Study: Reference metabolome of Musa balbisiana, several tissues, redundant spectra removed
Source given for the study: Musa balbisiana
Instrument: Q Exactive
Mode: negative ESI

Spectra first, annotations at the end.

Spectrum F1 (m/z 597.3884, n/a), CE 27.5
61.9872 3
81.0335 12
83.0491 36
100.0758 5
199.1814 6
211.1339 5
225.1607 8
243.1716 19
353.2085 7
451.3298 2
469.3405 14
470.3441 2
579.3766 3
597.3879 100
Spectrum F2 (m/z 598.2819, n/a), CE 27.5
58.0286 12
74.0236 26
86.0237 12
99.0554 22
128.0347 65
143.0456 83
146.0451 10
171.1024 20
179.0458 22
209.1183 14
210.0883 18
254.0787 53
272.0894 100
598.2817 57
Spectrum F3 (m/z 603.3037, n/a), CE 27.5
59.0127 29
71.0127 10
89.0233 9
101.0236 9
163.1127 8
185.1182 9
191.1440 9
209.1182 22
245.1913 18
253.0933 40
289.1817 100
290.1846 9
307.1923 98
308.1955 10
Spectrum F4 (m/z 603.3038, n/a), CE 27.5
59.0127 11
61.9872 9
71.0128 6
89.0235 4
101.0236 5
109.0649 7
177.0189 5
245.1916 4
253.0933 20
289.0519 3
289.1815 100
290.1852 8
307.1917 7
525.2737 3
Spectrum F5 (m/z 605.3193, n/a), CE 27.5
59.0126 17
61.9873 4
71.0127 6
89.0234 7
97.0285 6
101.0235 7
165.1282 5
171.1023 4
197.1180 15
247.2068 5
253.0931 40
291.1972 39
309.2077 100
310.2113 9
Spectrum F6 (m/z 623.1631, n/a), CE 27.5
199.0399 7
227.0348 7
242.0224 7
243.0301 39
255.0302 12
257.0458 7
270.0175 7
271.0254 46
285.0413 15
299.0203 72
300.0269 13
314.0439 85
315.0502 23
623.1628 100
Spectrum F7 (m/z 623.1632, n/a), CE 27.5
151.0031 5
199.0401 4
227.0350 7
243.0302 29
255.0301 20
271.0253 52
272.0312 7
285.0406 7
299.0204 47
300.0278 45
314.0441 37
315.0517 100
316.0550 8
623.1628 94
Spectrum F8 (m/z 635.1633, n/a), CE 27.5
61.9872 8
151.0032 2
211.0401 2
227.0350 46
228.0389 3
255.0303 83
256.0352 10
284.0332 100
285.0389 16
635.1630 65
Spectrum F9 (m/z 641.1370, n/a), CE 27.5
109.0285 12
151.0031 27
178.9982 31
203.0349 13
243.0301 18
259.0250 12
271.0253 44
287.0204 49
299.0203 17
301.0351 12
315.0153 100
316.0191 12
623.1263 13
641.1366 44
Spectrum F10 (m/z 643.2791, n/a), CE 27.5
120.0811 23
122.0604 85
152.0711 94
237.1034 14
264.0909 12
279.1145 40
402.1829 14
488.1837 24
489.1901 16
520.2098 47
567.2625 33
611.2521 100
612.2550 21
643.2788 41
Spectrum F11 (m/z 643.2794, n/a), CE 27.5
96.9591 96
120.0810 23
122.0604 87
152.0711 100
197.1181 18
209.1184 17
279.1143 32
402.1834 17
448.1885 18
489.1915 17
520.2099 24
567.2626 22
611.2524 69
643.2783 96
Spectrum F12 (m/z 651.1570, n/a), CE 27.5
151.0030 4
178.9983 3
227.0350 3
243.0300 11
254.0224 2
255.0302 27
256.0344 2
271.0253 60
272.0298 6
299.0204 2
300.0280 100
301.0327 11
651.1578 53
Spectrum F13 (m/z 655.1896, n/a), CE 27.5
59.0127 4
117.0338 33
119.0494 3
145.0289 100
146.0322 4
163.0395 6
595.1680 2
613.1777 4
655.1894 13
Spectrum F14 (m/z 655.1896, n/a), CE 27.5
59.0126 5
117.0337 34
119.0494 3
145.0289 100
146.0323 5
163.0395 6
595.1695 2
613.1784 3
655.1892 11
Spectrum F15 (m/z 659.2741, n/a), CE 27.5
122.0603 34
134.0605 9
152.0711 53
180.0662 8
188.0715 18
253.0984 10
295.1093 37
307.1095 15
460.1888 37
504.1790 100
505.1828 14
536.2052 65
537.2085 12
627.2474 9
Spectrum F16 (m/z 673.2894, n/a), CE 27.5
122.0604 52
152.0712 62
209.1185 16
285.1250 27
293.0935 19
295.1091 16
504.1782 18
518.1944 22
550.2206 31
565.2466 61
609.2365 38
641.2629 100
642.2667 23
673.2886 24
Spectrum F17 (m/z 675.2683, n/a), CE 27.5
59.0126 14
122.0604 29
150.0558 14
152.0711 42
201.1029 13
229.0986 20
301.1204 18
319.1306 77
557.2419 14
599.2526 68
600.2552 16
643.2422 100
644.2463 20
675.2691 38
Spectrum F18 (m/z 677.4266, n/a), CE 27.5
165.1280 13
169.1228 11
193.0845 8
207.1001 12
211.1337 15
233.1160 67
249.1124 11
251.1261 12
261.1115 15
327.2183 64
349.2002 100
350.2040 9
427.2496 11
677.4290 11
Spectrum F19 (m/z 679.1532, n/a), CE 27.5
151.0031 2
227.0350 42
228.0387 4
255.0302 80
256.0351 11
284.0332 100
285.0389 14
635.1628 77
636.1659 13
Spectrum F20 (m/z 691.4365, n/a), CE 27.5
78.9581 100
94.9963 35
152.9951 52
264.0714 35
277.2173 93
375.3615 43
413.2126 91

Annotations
F1 (597.3884): Likely formula C30H54N4O8 ([M-H]-, ion C30H53N4O8-). Confidence 0.99.
Possible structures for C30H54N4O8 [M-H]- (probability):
  O=C(O)CCCCC(=O)NCCCCCCNC(=O)CCCCC(=O)NCCCCCCNC(=O)CCCCC(=O)O (in silico) (0.16)
  O=C(O)CCCCCNC(=O)CCCCCNC(=O)CCCCCNC(=O)CCCCCNC(=O)CCCCC(=O)O (0.07)
  other (0.77)
Peaks:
  597.3879 C30H53N4O8- (precursor)
  579.3766 C30H51N4O7- (H2O lost)
  469.3405 C24H45N4O5-
  451.3298 C24H43N4O4-
  353.2085 C18H29N2O5-
  243.1716 C12H23N2O3-
  225.1607 C12H21N2O2-
  211.1339 C12H19O3-
  199.1814 C11H23N2O-
  81.0335 C3H3N3-•
F2 (598.2819): Likely formula C28H45N3O9S ([M-H]-, ion C28H44N3O9S-).
Peaks:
  598.2817 C28H44N3O9S- (precursor)
  272.0894 C10H14N3O6-
  254.0787 C10H12N3O5-
  210.0883 C9H12N3O3-
  209.1183 C12H17O3-
  179.0458 C8H7N2O3-
  171.1024 C9H15O3-
  143.0456 C5H7N2O3-
  128.0347 C5H6NO3-
F3 (603.3037): The ion is C29H47O13-.
Peaks:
  307.1923 C18H27O4-
  289.1817 C18H25O3-
  253.0933 C9H17O8-
  245.1913 C17H25O-
  209.1182 C12H17O3-
  191.1440 C13H19O-
  185.1182 C10H17O3-
  163.1127 C11H15O-
F4 (603.3038): The ion is C29H47O13-. Confidence 0.95.
Peaks:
  307.1917 C18H27O4-
  289.1815 C18H25O3-
  253.0933 C9H17O8-
  177.0189 C9H5O4-
F5 (605.3193): The ion is C29H49O13-. Confidence 0.91.
Peaks:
  309.2077 C18H29O4-
  291.1972 C18H27O3-
  253.0931 C9H17O8-
  247.2068 C17H27O-
  197.1180 C11H17O3-
  171.1023 C9H15O3-
  165.1282 C11H17O-
F6 (623.1631): [M-H]- of C28H32O16: isorhamnetin-3-O-rutinoside, COc1cc(-c2oc3cc(O)cc(O)c3c(=O)c2OC2OC(COC3OC(C)C(O)C(O)C3O)C(O)C(O)C2O)ccc1O, or an isomer much like it. Likely class: Flavonoids. Confidence 0.98.
Possible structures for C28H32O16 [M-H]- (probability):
  isorhamnetin-3-O-rutinoside, COc1cc(-c2oc3cc(O)cc(O)c3c(=O)c2OC2OC(COC3OC(C)C(O)C(O)C3O)C(O)C(O)C2O)ccc1O (0.49)
  Isorhamnetin 3-O-neohesperidoside, COc1cc(-c2oc3cc(O)cc(O)c3c(=O)c2OC2OC(CO)C(O)C(O)C2OC2OC(C)C(O)C(O)C2O)ccc1O (0.08)
  COc1cc(-c2oc3cc(O)cc(O)c3c(=O)c2OC2OC(CO)C(OC3OC(C)C(O)C(O)C3O)C(O)C2O)ccc1O (0.05)
  other (0.38)
Peaks:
  623.1628 C28H31O16- (precursor)
  314.0439 C16H10O7-•
  285.0413 C15H9O6-
  257.0458 C14H9O5-
  243.0301 C13H7O5-
  227.0348 C13H7O4-
  199.0399 C12H7O3-
F7 (623.1632): Level 2: isorhamnetin-3-O-rutinoside | C28H32O16 | [M-H]- | COc1cc(-c2oc3cc(O)cc(O)c3c(=O)c2OC2OC(COC3OC(C)C(O)C(O)C3O)C(O)C(O)C2O)ccc1O Could also be COc1cc(-c2oc3cc(O)cc(O)c3c(=O)c2OCC2OC(OC3OC(C)C(O)C(O)C3O)C(O)C(O)C2O)ccc1O. Compound class: Phenylpropanoids and polyketides / Flavonoids.
Peaks:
  623.1628 C28H31O16- (precursor)
  315.0517 C16H11O7-
  314.0441 C16H10O7-•
  300.0278 C15H8O7-•
  285.0406 C15H9O6-
  243.0302 C13H7O5-
  227.0350 C13H7O4-
  199.0401 C12H7O3-
F8 (635.1633): Likely formula C29H32O16 ([M-H]-, ion C29H31O16-). Likely class: Flavonoids. Confidence 1.00.
Possible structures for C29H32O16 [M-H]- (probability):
  CC(=O)OCC1OC(Oc2c(-c3ccc(O)cc3)oc3cc(O)cc(O)c3c2=O)C(OC2OC(C)C(O)C(O)C2O)C(O)C1O (in silico) (0.13)
  Multiflorin A, CC(=O)OCC1OC(OC2C(C)OC(Oc3c(-c4ccc(O)cc4)oc4cc(O)cc(O)c4c3=O)C(O)C2O)C(O)C(O)C1O (0.04)
  other (0.83)
Peaks:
  635.1630 C29H31O16- (precursor)
  284.0332 C15H8O6-•
  227.0350 C13H7O4-
F9 (641.1370): Likely formula C27H30O18 ([M-H]-, ion C27H29O18-). Likely class: Flavonoids. Confidence 0.99.
Peaks:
  641.1366 C27H29O18- (precursor)
  623.1263 C27H27O17- (H2O lost)
  301.0351 C15H9O7-
  259.0250 C13H7O6-
  243.0301 C13H7O5-
  203.0349 C11H7O4-
F10 (643.2791): Likely formula C35H40N4O8 ([M-H]-, ion C35H39N4O8-). Likely class: Tetrapyrroles and derivatives. Confidence 1.00.
Possible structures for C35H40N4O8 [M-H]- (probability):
  C=CC1=C(C)C(Cc2[nH]c(C3c4[nH]c(Cc5[nH]c(C=O)c(C)c5CCO)c(C)c4C(=O)C3C(=O)OC)c(CCC(=O)O)c2C)NC1=O (0.29)
  other (0.71)
Peaks:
  643.2788 C35H39N4O8- (precursor)
  611.2521 C34H35N4O7- (CH4O lost)
  567.2625 C33H35N4O5- (C2H4O3 lost)
  520.2098 C28H30N3O7-
  489.1901 C27H27N3O6-•
  488.1837 C27H26N3O6-
  402.1829 C24H24N3O3-
  279.1145 C17H15N2O2-
  264.0909 C16H12N2O2-•
  237.1034 C15H13N2O-
  122.0604 C5H6N4-•
F11 (643.2794): Likely formula C35H40N4O8 ([M-H]-, ion C35H39N4O8-). Likely class: Tetrapyrroles and derivatives. Confidence 0.97.
Possible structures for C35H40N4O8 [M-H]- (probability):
  C=CC1=C(C)C(Cc2[nH]c(C3c4[nH]c(Cc5[nH]c(C=O)c(C)c5CCO)c(C)c4C(=O)C3C(=O)OC)c(CCC(=O)O)c2C)NC1=O (0.29)
  other (0.71)
Peaks:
  643.2783 C35H39N4O8- (precursor)
  611.2524 C34H35N4O7- (CH4O lost)
  567.2626 C33H35N4O5- (C2H4O3 lost)
  520.2099 C28H30N3O7-
  448.1885 C25H26N3O5-
  402.1834 C24H24N3O3-
  279.1143 C17H15N2O2-
  209.1184 C12H17O3-
  197.1181 C11H17O3-
  122.0604 C5H6N4-•
F12 (651.1570): Likely formula C29H32O17 ([M-H]-, ion C29H31O17-). Likely class: Flavonoids.
Peaks:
  651.1578 C29H31O17- (precursor)
  300.0280 C15H8O7-•
  243.0300 C13H7O5-
F13 (655.1896): Level 4: C29H27F3N8O7 | [M-H]-.
F14 (655.1896): No confident match or formula.
F15 (659.2741): Likely formula C35H40N4O9 ([M-H]-, ion C35H39N4O9-). Likely class: Tetrapyrroles and derivatives. Confidence 1.00.
Possible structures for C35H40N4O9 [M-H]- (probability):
  C=CC1=C(C)C(C(O)c2[nH]c(C3c4[nH]c(Cc5[nH]c(C=O)c(C)c5CCO)c(C)c4C(=O)C3C(=O)OC)c(CCC(=O)O)c2C)NC1=O (in silico) (0.13)
  other (0.87)
Peaks:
  627.2474 C34H35N4O8- (CH4O lost)
  536.2052 C28H30N3O8-
  504.1790 C27H26N3O7-
  460.1888 C26H26N3O5-
  307.1095 C18H15N2O3-
  295.1093 C17H15N2O3-
  253.0984 C15H13N2O2-
  188.0715 C11H10NO2-
  180.0662 C9H10NO3-
  122.0603 C5H6N4-•
F16 (673.2894): Likely formula C36H42N4O9 ([M-H]-, ion C36H41N4O9-). Likely class: Tetrapyrroles and derivatives.
Peaks:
  673.2886 C36H41N4O9- (precursor)
  641.2629 C35H37N4O8- (CH4O lost)
  609.2365 C34H33N4O7- (C2H8O2 lost)
  550.2206 C29H32N3O8-
  518.1944 C28H28N3O7-
  504.1782 C27H26N3O7-
  295.1091 C17H15N2O3-
  293.0935 C17H13N2O3-
  285.1250 C16H17N2O3-
  209.1185 C12H17O3-
  152.0712 C8H10NO2-
  122.0604 C5H6N4-•
F17 (675.2683): Likely formula C35H40N4O10 ([M-H]-, ion C35H39N4O10-). Likely class: Tetrapyrroles and derivatives. Confidence 0.98.
Possible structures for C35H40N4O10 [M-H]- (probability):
  Ep-PxB-3, COC(=O)C1C(=O)c2c([nH]c(Cc3[nH]c(C=O)c(C)c3CCO)c2C)C1c1[nH]c(C=C2NC(=O)C(C(O)CO)=C2C)c(C)c1CCC(=O)O (in silico) (0.18)
  other (0.82)
Peaks:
  675.2691 C35H39N4O10- (precursor)
  643.2422 C34H35N4O9- (CH4O lost)
  599.2526 C33H35N4O7- (C2H4O3 lost)
  319.1306 C16H19N2O5-
  301.1204 C16H17N2O4-
  229.0986 C13H13N2O2-
  201.1029 C12H13N2O-
  150.0558 C8H8NO2-
  122.0604 C5H6N4-•
F18 (677.4266): Formula only (level 4): ion C36H62NaO10-; adduct uncertain.
Peaks:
  677.4290 C36H62NaO10- (precursor)
  349.2002 C18H30NaO5-
  327.2183 C18H31O5-
  261.1115 C13H18NaO4-
  249.1124 C12H18NaO4-
  233.1160 C12H18NaO3-
  211.1337 C12H19O3-
  207.1001 C10H16NaO3-
  193.0845 C9H14NaO3-
  169.1228 C10H17O2-
  165.1280 C11H17O-
F19 (679.1532): Likely formula C30H32O18 ([M-H]-, ion C30H31O18-). Likely class: Flavonoids.
Possible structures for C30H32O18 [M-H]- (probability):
  Kaempferol 3-(6G-malonylneohesperidoside), CC1OC(OC2C(Oc3c(-c4ccc(O)cc4)oc4cc(O)cc(O)c4c3=O)OC(COC(=O)CC(=O)O)C(O)C2O)C(O)C(O)C1O (0.44)
  other (0.56)
Peaks:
  635.1628 C29H31O16- (CO2 lost)
  284.0332 C15H8O6-•
  227.0350 C13H7O4-
F20 (691.4365): Fragments are those of a phosphatidic acid. Mass fits PA 18:3_18:3, C39H65O8P, as [M-H]-. Chain lengths come from the fragments; sn-positions and double-bond positions are open.
Peaks:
  277.2173 C18H29O2-
